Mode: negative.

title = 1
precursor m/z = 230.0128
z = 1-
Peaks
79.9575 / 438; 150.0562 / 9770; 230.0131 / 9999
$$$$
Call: [M-H]- of C8H9NO5S: Paracetamol sulfate, CC(=O)Nc1ccc(OS(=O)(=O)O)cc1.
Peak assignments: 150.0562 C8H8NO2- (piece *Oc1ccc(NC(C)=O)cc1); 230.0131 C8H8NO5S- precursor
Possible structures for C8H9NO5S [M-H]- (probability): Paracetamol sulfate, CC(=O)Nc1ccc(OS(=O)(=O)O)cc1, p=0.96; other, p=0.04

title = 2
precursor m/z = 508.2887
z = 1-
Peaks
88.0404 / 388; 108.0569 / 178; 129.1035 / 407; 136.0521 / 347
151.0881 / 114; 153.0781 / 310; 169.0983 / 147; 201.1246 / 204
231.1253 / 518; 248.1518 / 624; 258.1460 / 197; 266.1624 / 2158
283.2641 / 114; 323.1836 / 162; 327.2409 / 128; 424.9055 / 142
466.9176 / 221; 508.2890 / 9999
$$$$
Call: C23H38N7O6-; most likely C23H39N7O6 as [M-H]-. No structure assigned. Likely class: Polypeptides.
Peak assignments: 88.0404 C3H6NO2-; 108.0569 C5H6N3-; 129.1035 C6H13N2O-; 136.0521 C6H6N3O-; 151.0881 C8H11N2O-; 153.0781 C6H9N4O-; 169.0983 C8H13N2O2-; 201.1246 C9H17N2O3-; 231.1253 C12H15N4O-; 248.1518 C12H18N5O-; 258.1460 C11H20N3O4-; 266.1624 C12H20N5O2-; 283.2641 C18H35O2-; 323.1836 C14H23N6O3-; 327.2409 C16H31N4O3-; 508.2890 C23H38N7O6- precursor
Possible structures for C23H39N7O6 [M-H]- (probability): CC(C)CC(NC(=O)CNC(=O)C(CC(C)C)NC(=O)C(N)Cc1cnc[nH]1)C(=O)NC(C)C(=O)O, p=0.17; other, p=0.83

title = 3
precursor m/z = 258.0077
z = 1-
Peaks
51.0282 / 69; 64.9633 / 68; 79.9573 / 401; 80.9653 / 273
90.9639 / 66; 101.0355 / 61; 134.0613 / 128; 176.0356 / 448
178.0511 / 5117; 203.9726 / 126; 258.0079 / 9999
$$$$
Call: Tentative composition C9H8NO6S-.
Peak assignments: 80.9653 HO3S-; 176.0356 C9H6NO3- loss of H2O3S; 178.0511 C9H8NO3- loss of SO3; 258.0079 C9H8NO6S- precursor

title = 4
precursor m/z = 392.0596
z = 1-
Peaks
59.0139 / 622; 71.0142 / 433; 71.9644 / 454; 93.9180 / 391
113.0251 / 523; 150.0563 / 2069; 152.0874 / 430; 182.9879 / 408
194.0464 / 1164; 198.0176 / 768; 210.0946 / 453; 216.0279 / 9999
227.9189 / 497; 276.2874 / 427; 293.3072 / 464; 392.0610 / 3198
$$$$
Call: C15H15NNaO10-; most likely C15H17NO10 as [M+Na-2H]-. No structure assigned. Another ion of the same compound would help confirm this.
Peak assignments: 59.0139 C2H3O2-; 71.0142 C3H3O2-; 113.0251 C5H5O3-; 150.0563 C8H8NO2-; 194.0464 C9H8NO4-; 198.0176 C9H5NNaO3-; 216.0279 C9H7NNaO4-; 392.0610 C15H15NNaO10- precursor

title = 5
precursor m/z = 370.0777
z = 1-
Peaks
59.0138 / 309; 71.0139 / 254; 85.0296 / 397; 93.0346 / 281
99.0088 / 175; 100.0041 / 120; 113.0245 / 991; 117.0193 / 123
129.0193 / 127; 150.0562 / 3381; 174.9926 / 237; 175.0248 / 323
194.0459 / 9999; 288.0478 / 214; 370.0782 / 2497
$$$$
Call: C15H16NO10-; most likely C15H17NO10 as [M-H]-. No structure assigned.
Peak assignments: 113.0245 C5H5O3-; 150.0562 C8H8NO2-; 194.0459 C9H8NO4-; 370.0782 C15H16NO10- precursor
Possible structures for C15H17NO10 [M-H]- (probability): O=C(O)CNC(=O)c1ccccc1OC1OC(C(=O)O)C(O)C(O)C1O, p=0.13; O=C(O)CNC(=O)c1cccc(OC2OC(C(=O)O)C(O)C(O)C2O)c1, p=0.06; O=C(O)CNC(=O)c1ccc(OC2OC(C(=O)O)C(O)C(O)C2O)cc1 (in silico), p=0.05; other, p=0.76

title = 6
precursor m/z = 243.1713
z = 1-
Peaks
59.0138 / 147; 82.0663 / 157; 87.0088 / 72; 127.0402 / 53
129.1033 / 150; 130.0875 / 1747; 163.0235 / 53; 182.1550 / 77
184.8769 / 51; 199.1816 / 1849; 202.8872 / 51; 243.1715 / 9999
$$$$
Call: Ion formula C12H23N2O3-; adduct and structure open.
Peak assignments: 59.0138 C2H3O2-; 82.0663 C5H8N-; 129.1033 C6H13N2O-; 130.0875 C6H12NO2-; 182.1550 C11H20NO- loss of CH3NO2; 199.1816 C11H23N2O- loss of CO2; 243.1715 C12H23N2O3- precursor

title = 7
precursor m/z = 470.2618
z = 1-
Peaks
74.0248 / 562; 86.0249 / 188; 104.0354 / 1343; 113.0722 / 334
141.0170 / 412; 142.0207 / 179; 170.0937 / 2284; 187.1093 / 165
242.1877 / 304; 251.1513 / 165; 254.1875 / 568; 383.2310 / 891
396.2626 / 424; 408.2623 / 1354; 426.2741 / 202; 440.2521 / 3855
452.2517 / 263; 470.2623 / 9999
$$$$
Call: C21H36N5O7-; most likely C21H37N5O7 as [M-H]-. No structure assigned.
Peak assignments: 74.0248 C2H4NO2-; 86.0249 C3H4NO2-; 104.0354 C3H6NO3-; 113.0722 C5H9N2O-; 170.0937 C7H12N3O2-; 187.1093 C8H15N2O3-; 242.1877 C12H24N3O2-; 251.1513 C12H19N4O2-; 254.1875 C13H24N3O2-; 383.2310 C18H31N4O5- loss of C3H5NO2; 396.2626 C19H34N5O4- loss of C2H2O3; 408.2623 C20H34N5O4- loss of CH2O3; 440.2521 C20H34N5O6- loss of CH2O; 452.2517 C21H34N5O6- loss of H2O; 470.2623 C21H36N5O7- precursor

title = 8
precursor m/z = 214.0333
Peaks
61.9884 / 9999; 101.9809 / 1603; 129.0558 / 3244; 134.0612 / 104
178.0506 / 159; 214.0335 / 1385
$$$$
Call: No confident match or formula.

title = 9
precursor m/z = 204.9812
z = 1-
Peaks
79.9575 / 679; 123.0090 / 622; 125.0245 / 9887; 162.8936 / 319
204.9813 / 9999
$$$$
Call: C6H5O6S-; most likely C6H6O6S as [M-H]-. No structure assigned.
Peak assignments: 125.0245 C6H5O3- loss of SO3; 204.9813 C6H5O6S- precursor
Possible structures for C6H6O6S [M-H]- (probability): Pyrogallol-2-O-sulfate, O=S(=O)(O)Oc1c(O)cccc1O, p=0.06; 4-hydroxycatechol sulfate, O=S(=O)(O)Oc1cc(O)ccc1O, p=0.06; Pyrogallol-1-O-sulphate, O=S(=O)(O)Oc1cccc(O)c1O, p=0.04; (3,4-dihydroxyphenyl) hydrogen sulfate, O=S(=O)(O)Oc1ccc(O)c(O)c1 (in silico), p=0.04; other, p=0.80

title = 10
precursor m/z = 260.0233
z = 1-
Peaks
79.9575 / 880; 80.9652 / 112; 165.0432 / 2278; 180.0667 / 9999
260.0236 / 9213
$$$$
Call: C9H10NO6S-; most likely C9H11NO6S as [M-H]-. No structure assigned.
Peak assignments: 165.0432 C8H7NO3-•; 180.0667 C9H10NO3- loss of SO3; 260.0236 C9H10NO6S- precursor
Possible structures for C9H11NO6S [M-H]- (probability): (4-acetamido-2-methoxyphenyl) hydrogen sulfate, COc1cc(NC(C)=O)ccc1OS(=O)(=O)O, p=0.33; other, p=0.67

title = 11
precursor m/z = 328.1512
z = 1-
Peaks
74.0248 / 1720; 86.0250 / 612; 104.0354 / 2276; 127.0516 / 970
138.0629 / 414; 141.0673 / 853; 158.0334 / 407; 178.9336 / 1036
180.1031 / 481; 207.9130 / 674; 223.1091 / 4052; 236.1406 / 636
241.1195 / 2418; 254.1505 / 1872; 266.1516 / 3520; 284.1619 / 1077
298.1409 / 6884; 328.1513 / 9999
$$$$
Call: C14H22N3O6-; most likely C14H23N3O6 as [M-H]-. No structure assigned.
Peak assignments: 74.0248 C2H4NO2-; 86.0250 C3H4NO2-; 104.0354 C3H6NO3-; 127.0516 C5H7N2O2-; 141.0673 C6H9N2O2-; 180.1031 C10H14NO2-; 223.1091 C11H15N2O3-; 236.1406 C12H18N3O2- loss of C2H4O4; 241.1195 C11H17N2O4- loss of C3H5NO2; 254.1505 C12H20N3O3- loss of C2H2O3; 266.1516 C13H20N3O3- loss of CH2O3; 284.1619 C13H22N3O4- loss of CO2; 298.1409 C13H20N3O5- loss of CH2O; 328.1513 C14H22N3O6- precursor

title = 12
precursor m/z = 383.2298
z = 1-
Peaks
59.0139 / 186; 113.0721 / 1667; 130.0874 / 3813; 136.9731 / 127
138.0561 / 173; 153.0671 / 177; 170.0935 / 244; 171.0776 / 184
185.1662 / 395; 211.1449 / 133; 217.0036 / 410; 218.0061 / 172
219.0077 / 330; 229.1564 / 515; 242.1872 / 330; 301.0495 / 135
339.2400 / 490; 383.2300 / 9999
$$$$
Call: C18H31N4O5-; most likely C18H32N4O5 as [M-H]-. No structure assigned.
Peak assignments: 59.0139 C2H3O2-; 113.0721 C5H9N2O-; 130.0874 C6H12NO2-; 138.0561 C7H8NO2-; 153.0671 C7H9N2O2-; 170.0935 C7H12N3O2-; 171.0776 C7H11N2O3-; 185.1662 C10H21N2O-; 229.1564 C11H21N2O3-; 242.1872 C12H24N3O2-; 339.2400 C17H31N4O3- loss of CO2; 383.2300 C18H31N4O5- precursor
Possible structures for C18H32N4O5 [M-H]- (probability): CCC(C)C(NC(=O)C(NC(=O)CNC(=O)C1CCCN1)C(C)C)C(=O)O (in silico), p=0.05; CC(C)CC(NC(=O)C(NC(=O)CNC(=O)C1CCCN1)C(C)C)C(=O)O (in silico), p=0.05; other, p=0.90

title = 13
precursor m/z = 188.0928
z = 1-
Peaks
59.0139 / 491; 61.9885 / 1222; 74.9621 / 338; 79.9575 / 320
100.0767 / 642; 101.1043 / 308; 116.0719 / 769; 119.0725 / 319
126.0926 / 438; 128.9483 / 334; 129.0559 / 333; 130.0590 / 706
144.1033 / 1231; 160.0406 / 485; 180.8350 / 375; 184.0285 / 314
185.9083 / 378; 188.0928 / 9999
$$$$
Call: Ion formula C8H14NO4-; adduct and structure open.
Peak assignments: 59.0139 C2H3O2-; 100.0767 C5H10NO- loss of C3H4O3; 116.0719 C5H10NO2- loss of C3H4O2; 126.0926 C7H12NO- loss of CH2O3; 129.0559 C6H9O3- loss of C2H5NO; 144.1033 C7H14NO2- loss of CO2; 188.0928 C8H14NO4- precursor

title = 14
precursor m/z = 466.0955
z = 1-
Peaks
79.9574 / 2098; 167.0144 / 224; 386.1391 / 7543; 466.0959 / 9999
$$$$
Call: C19H21ClN5O5S-; most likely C19H22ClN5O5S as [M-H]-. No structure assigned.
Peak assignments: 386.1391 C19H21ClN5O2- loss of SO3; 466.0959 C19H21ClN5O5S- precursor
Possible structures for C19H22ClN5O5S [M-H]- (probability): O=c1n(CCCN2CCN(c3ccc(OS(=O)(=O)O)c(Cl)c3)CC2)nc2ccccn12 (in silico), p=0.13; O=c1n(CCCN2CCN(c3ccc(Cl)c(OS(=O)(=O)O)c3)CC2)nc2ccccn12 (in silico), p=0.11; other, p=0.76

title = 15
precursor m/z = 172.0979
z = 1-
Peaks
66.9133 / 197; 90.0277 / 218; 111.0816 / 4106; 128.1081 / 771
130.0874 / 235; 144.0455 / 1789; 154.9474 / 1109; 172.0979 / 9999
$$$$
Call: C8H14NO3-; most likely C8H15NO3 as [M-H]-. No structure assigned.
Peak assignments: 111.0816 C7H11O- loss of CH3NO2; 128.1081 C7H14NO- loss of CO2; 130.0874 C6H12NO2- loss of C2H2O; 172.0979 C8H14NO3- precursor
Possible structures for C8H15NO3 [M-H]- (probability): Acrylamide-sodium acrylate resin, CCC(CC(C)C(=O)O)C(N)=O, p=0.20; N-acetyl-l-leucine, CC(=O)NC(CC(C)C)C(=O)O, p=0.10; other, p=0.70

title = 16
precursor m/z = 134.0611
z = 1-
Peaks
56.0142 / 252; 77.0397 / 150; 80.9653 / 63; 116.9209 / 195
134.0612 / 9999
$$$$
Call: Ion formula C8H8NO-; adduct and structure open. May be an in-source fragment.
Peak assignments: 56.0142 C2H2NO- loss of C6H6; 77.0397 C6H5- loss of C2H3NO; 134.0612 C8H8NO- precursor

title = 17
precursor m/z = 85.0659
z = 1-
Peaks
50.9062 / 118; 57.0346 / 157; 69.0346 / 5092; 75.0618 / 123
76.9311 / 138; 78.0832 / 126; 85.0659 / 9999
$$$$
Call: C5H9O-; most likely C5H10O as [M-H]-. No structure assigned.
Peak assignments: 69.0346 C4H5O- loss of CH4; 85.0659 C5H9O- precursor
Possible structures for C5H10O [M-H]- (probability): PRENOL, CC(C)=CCO, p=0.37; 1-Penten-3-ol, C=CC(O)CC, p=0.06; Isoprenol, C=C(C)CCO, p=0.03; other, p=0.54

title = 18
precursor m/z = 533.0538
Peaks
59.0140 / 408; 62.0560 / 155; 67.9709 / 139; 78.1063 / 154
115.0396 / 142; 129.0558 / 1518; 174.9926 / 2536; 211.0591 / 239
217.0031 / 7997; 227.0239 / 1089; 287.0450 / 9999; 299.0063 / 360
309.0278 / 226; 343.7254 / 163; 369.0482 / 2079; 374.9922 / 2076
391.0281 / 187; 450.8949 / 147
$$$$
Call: Not annotated.

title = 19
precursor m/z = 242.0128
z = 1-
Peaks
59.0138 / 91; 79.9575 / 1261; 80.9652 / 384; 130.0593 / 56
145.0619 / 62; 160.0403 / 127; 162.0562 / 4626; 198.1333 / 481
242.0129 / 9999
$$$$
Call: C9H8NO5S-; most likely C9H9NO5S as [M-H]-. No structure assigned.
Peak assignments: 80.9652 HO3S-; 162.0562 C9H8NO2- loss of SO3; 242.0129 C9H8NO5S- precursor

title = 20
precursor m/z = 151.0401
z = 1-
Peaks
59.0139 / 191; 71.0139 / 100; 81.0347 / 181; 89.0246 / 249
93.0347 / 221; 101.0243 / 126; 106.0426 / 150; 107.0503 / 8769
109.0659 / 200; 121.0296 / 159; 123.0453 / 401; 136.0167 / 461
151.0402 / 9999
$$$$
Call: C8H7O3-; most likely C8H8O3 as [M-H]-. No structure assigned.
Peak assignments: 107.0503 C7H7O- loss of CO2; 123.0453 C7H7O2- loss of CO; 151.0402 C8H7O3- precursor
Possible structures for C8H8O3 [M-H]- (probability): 4-hydroxyphenylacetic acid, O=C(O)Cc1ccc(O)cc1, p=0.19; Mandelic acid, O=C(O)C(O)c1ccccc1, p=0.03; other, p=0.78

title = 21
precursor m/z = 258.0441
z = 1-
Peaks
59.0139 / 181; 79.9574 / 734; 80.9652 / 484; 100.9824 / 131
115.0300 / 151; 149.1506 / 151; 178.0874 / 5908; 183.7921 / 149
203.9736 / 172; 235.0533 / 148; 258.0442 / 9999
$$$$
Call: C10H12NO5S-; most likely C10H13NO5S as [M-H]-. No structure assigned.
Peak assignments: 80.9652 HO3S-; 178.0874 C10H12NO2- loss of SO3; 258.0442 C10H12NO5S- precursor
Possible structures for C10H13NO5S [M-H]- (probability): [4-(2-acetamidoethyl)phenyl] hydrogen sulfate, CC(=O)NCCc1ccc(OS(=O)(=O)O)cc1, p=0.14; other, p=0.86

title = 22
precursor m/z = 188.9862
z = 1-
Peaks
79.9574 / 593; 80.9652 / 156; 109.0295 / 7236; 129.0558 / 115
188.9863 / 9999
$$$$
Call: C6H5O5S-; most likely C6H6O5S as [M-H]-. No structure assigned.
Peak assignments: 109.0295 C6H5O2- loss of SO3; 188.9863 C6H5O5S- precursor
Possible structures for C6H6O5S [M-H]- (probability): Pyrocatechol sulfate, O=S(=O)(O)Oc1ccccc1O, p=0.33; Quinol sulfate, O=S(=O)(O)Oc1ccc(O)cc1, p=0.05; other, p=0.62

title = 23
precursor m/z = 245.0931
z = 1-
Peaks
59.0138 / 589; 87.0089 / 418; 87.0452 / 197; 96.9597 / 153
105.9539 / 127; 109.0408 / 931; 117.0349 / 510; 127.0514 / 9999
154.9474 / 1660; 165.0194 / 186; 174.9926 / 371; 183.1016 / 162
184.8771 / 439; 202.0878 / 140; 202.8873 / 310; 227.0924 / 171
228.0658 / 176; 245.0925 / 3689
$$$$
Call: [M-H]- of C13H14N2O3: Antineoplaston A10, O=C1CCC(NC(=O)Cc2ccccc2)C(=O)N1, or an isomer much like it.
Peak assignments: 59.0138 C2H3O2-; 87.0089 C3H3O3-; 109.0408 C5H5N2O-; 117.0349 C8H5O-; 127.0514 C5H7N2O2-; 245.0925 C13H13N2O3- precursor
Possible structures for C13H14N2O3 [M-H]- (probability): Antineoplaston A10, O=C1CCC(NC(=O)Cc2ccccc2)C(=O)N1, p=0.43; other, p=0.57

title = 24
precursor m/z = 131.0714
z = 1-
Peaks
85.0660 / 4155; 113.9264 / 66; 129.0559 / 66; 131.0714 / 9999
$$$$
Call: Ion formula C6H11O3-; adduct and structure open.
Peak assignments: 85.0660 C5H9O- loss of CH2O2; 131.0714 C6H11O3- precursor

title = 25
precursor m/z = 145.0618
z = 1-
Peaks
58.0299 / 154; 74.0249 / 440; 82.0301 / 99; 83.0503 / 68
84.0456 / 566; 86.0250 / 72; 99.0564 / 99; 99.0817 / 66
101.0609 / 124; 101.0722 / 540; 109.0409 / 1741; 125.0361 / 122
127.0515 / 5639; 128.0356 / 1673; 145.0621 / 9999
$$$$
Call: [M-H]-, C5H10N2O3, N=C(O)CCC(N)C(=O)O, Glutamine [level 2] Could also be Ala-gly (CC(N)C(=O)NCC(=O)O). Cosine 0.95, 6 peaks.
Peak assignments: 74.0249 C2H4NO2- loss of C3H5NO; 84.0456 C4H6NO- loss of CH3NO2; 101.0722 C4H9N2O- loss of CO2; 109.0409 C5H5N2O- loss of 2 H2O; 127.0515 C5H7N2O2- loss of H2O; 128.0356 C5H6NO3- loss of NH3; 145.0621 C5H9N2O3- precursor

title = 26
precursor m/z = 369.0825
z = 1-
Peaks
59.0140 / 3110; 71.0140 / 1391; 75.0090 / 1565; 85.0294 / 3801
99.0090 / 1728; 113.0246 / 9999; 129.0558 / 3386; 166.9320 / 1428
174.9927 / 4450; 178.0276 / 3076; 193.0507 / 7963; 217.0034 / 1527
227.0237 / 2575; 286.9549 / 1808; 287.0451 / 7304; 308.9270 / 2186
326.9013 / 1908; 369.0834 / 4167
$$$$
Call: C16H17O10-; most likely C16H18O10 as [M-H]-. No structure assigned.
Peak assignments: 59.0140 C2H3O2-; 71.0140 C3H3O2-; 75.0090 C2H3O3-; 85.0294 C4H5O2-; 99.0090 C4H3O3-; 113.0246 C5H5O3-; 129.0558 C6H9O3-; 178.0276 C9H6O4-•; 193.0507 C10H9O4-; 369.0834 C16H17O10- precursor
Possible structures for C16H18O10 [M-H]- (probability): COc1cc(O)cc(C=CC(=O)OC2OC(C(=O)O)C(O)C(O)C2O)c1, p=0.14; COc1ccc(C(=O)CC(=O)OC2OC(C(=O)O)C(O)C(O)C2O)cc1, p=0.09; other, p=0.77

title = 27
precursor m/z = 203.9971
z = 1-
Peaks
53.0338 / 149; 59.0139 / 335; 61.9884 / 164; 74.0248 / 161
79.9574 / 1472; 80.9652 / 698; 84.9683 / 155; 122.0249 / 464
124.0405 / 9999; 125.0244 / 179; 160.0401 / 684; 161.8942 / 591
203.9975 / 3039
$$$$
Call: C6H6NO5S-; most likely C6H7NO5S as [M-H]-. No structure assigned. Likely class: Organic sulfuric acids and derivatives.
Peak assignments: 80.9652 HO3S-; 122.0249 C6H4NO2- loss of H2O3S; 124.0405 C6H6NO2- loss of SO3; 203.9975 C6H6NO5S- precursor
Possible structures for C6H7NO5S [M-H]- (probability): (3-amino-5-hydroxyphenyl) hydrogen sulfate, Nc1cc(O)cc(OS(=O)(=O)O)c1, p=0.10; other, p=0.90

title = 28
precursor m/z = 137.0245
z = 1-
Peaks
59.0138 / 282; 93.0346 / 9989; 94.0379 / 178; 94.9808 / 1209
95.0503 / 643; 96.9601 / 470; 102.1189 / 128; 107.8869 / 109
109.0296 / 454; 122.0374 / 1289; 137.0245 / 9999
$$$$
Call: C7H5O3-; most likely C7H6O3 as [M-H]-. No structure assigned.
Peak assignments: 93.0346 C6H5O- loss of CO2; 109.0296 C6H5O2- loss of CO; 137.0245 C7H5O3- precursor
Possible structures for C7H6O3 [M-H]- (probability): Salicylic acid, O=C(O)c1ccccc1O, p=0.26; 4-Hydroxybenzoic acid, O=C(O)c1ccc(O)cc1, p=0.17; 3-hydroxybenzoic acid, O=C(O)c1cccc(O)c1, p=0.08; 5,6-dihydro-4H-cyclopenta[c]furan-1,3-dione, O=C1OC(=O)C2=C1CCC2, p=0.05; 3-prop-1-enylfuran-2,5-dione, CC=CC1=CC(=O)OC1=O, p=0.04; other, p=0.40

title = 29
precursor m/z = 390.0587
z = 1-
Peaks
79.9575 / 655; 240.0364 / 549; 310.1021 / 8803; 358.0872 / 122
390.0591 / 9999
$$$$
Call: C17H16N3O4S2-; most likely C17H17N3O4S2 as [M-H]-. No structure assigned. Likely class: Benzothiazepines.
Peak assignments: 310.1021 C17H16N3OS- loss of SO3; 390.0591 C17H16N3O4S2- precursor
Possible structures for C17H17N3O4S2 [M-H]- (probability): O=S(=O)(O)Oc1ccc2c(c1)Sc1ccccc1C(N1CCNCC1)=N2 (in silico), p=0.22; other, p=0.78
